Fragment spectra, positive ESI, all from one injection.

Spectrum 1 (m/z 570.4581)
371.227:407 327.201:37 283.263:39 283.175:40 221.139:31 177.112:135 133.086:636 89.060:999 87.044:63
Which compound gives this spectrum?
Ion C29H64NO9+, likely [M+NH4]+ of C29H60O9; structure open. Likely class: Organooxygen compounds. RT = 10.9 min.
Peaks:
- 87.044 C4H7O2+
- 89.060 C4H9O2+
- 133.086 C6H13O3+
- 177.112 C8H17O4+
- 283.175 C12H27O7+
- 371.227 C16H35O9+ (loss of C13H29N)
Possible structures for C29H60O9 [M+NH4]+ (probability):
- CCCCCCCCCCCC(C)OCCOCCOCCOCCOCCOCCOCCOCCO, p=0.26
- CCCCCCCCCCCCCOCCOCCOCCOCCOCCOCCOCCOCCO, p=0.14
- CCCCCCCCCCC(CC)OCCOCCOCCOCCOCCOCCOCCOCCO (in silico), p=0.04
- CCCCCCC(CCCCCC)OCCOCCOCCOCCOCCOCCOCCOCCO (in silico), p=0.03
- something else, p=0.53

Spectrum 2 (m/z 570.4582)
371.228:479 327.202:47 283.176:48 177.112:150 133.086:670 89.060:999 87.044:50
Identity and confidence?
Ion C29H64NO9+, likely [M+NH4]+ of C29H60O9; structure open. Likely class: Organooxygen compounds. RT = 11.1 min.
Peaks:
- 87.044 C4H7O2+
- 89.060 C4H9O2+
- 133.086 C6H13O3+
- 177.112 C8H17O4+
- 283.176 C12H27O7+
- 327.202 C14H31O8+
- 371.228 C16H35O9+ (loss of C13H29N)
Possible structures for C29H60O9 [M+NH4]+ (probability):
- CCCCCCCCCCCC(C)OCCOCCOCCOCCOCCOCCOCCOCCO, p=0.26
- CCCCCCCCCCCCCOCCOCCOCCOCCOCCOCCOCCOCCO, p=0.14
- CCCCCCCCCCC(CC)OCCOCCOCCOCCOCCOCCOCCOCCO (in silico), p=0.04
- CCCCCCC(CCCCCC)OCCOCCOCCOCCOCCOCCOCCOCCO (in silico), p=0.03
- something else, p=0.53

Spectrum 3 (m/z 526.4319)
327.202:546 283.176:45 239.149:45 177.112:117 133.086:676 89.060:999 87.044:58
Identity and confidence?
Ion C27H60NO8+, likely [M+NH4]+ of C27H56O8; structure open. Likely class: Organooxygen compounds. RT = 10.9 min.
Peaks:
- 87.044 C4H7O2+
- 239.149 C10H23O6+
- 283.176 C12H27O7+
- 327.202 C14H31O8+ (loss of C13H29N)
Possible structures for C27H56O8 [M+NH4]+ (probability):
- CCCCCCCCCCCCCOCCOCCOCCOCCOCCOCCOCCO, p=0.19
- CCCCCCCCCCCC(C)OCCOCCOCCOCCOCCOCCOCCO (in silico), p=0.10
- something else, p=0.71

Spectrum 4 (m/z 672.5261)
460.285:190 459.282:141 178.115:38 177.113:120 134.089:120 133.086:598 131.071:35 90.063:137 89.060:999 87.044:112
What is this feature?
Ion C34H74NO11+, likely [M+NH4]+ of C34H70O11; structure open. Likely class: Organooxygen compounds. RT = 10.9 min.
Peaks:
- 87.044 C4H7O2+
- 89.060 C4H9O2+
- 133.086 C6H13O3+
- 177.113 C8H17O4+
Possible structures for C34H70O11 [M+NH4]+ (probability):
- CCCCCCCCCCCCCCOCCOCCOCCOCCOCCOCCOCCOCCOCCOCCO, p=0.28
- CCCCCCCCCCCCC(C)OCCOCCOCCOCCOCCOCCOCCOCCOCCOCCO (in silico), p=0.05
- something else, p=0.67

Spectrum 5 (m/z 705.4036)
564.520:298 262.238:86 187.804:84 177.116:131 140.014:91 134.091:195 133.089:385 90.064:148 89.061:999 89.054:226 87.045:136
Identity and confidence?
Unassigned. RT = 10.9 min

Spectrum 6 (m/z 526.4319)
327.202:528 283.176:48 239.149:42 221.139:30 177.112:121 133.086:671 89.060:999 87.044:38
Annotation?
Ion C27H60NO8+, likely [M+NH4]+ of C27H56O8; structure open. Likely class: Organooxygen compounds. RT = 11.0 min.
Peaks:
- 239.149 C10H23O6+
- 283.176 C12H27O7+
- 327.202 C14H31O8+ (loss of C13H29N)
Possible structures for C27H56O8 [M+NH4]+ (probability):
- CCCCCCCCCCCCCOCCOCCOCCOCCOCCOCCOCCO, p=0.19
- CCCCCCCCCCCC(C)OCCOCCOCCOCCOCCOCCOCCO (in silico), p=0.10
- something else, p=0.71

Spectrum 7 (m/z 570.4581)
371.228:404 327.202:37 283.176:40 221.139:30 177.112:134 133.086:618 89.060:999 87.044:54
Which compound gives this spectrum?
Ion C29H64NO9+, likely [M+NH4]+ of C29H60O9; structure open. Likely class: Organooxygen compounds. RT = 11.0 min.
Peaks:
- 87.044 C4H7O2+
- 89.060 C4H9O2+
- 133.086 C6H13O3+
- 177.112 C8H17O4+
- 283.176 C12H27O7+
- 371.228 C16H35O9+ (loss of C13H29N)
Possible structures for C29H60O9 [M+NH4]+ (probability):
- CCCCCCCCCCCC(C)OCCOCCOCCOCCOCCOCCOCCOCCO, p=0.26
- CCCCCCCCCCCCCOCCOCCOCCOCCOCCOCCOCCOCCO, p=0.14
- CCCCCCCCCCC(CC)OCCOCCOCCOCCOCCOCCOCCOCCO (in silico), p=0.04
- CCCCCCC(CCCCCC)OCCOCCOCCOCCOCCOCCOCCOCCO (in silico), p=0.03
- something else, p=0.53

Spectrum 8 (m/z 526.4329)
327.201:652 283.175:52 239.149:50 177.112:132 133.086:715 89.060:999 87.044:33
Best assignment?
Ion C27H60NO8+, likely [M+NH4]+ of C27H56O8; structure open. Likely class: Organooxygen compounds. RT = 11.1 min.
Peaks:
- 239.149 C10H23O6+
- 283.175 C12H27O7+
- 327.201 C14H31O8+ (loss of C13H29N)
Possible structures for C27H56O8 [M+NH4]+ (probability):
- CCCCCCCCCCCCCOCCOCCOCCOCCOCCOCCOCCO, p=0.19
- CCCCCCCCCCCC(C)OCCOCCOCCOCCOCCOCCOCCO (in silico), p=0.10
- something else, p=0.71

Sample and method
Organism: Amycolatopsis japonicum
Instrument: Orbitrap ID-X
Preparation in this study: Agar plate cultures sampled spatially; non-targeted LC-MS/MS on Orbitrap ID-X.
Genotype: EDDS gene deletion mutant
Setting: agar plate
Study: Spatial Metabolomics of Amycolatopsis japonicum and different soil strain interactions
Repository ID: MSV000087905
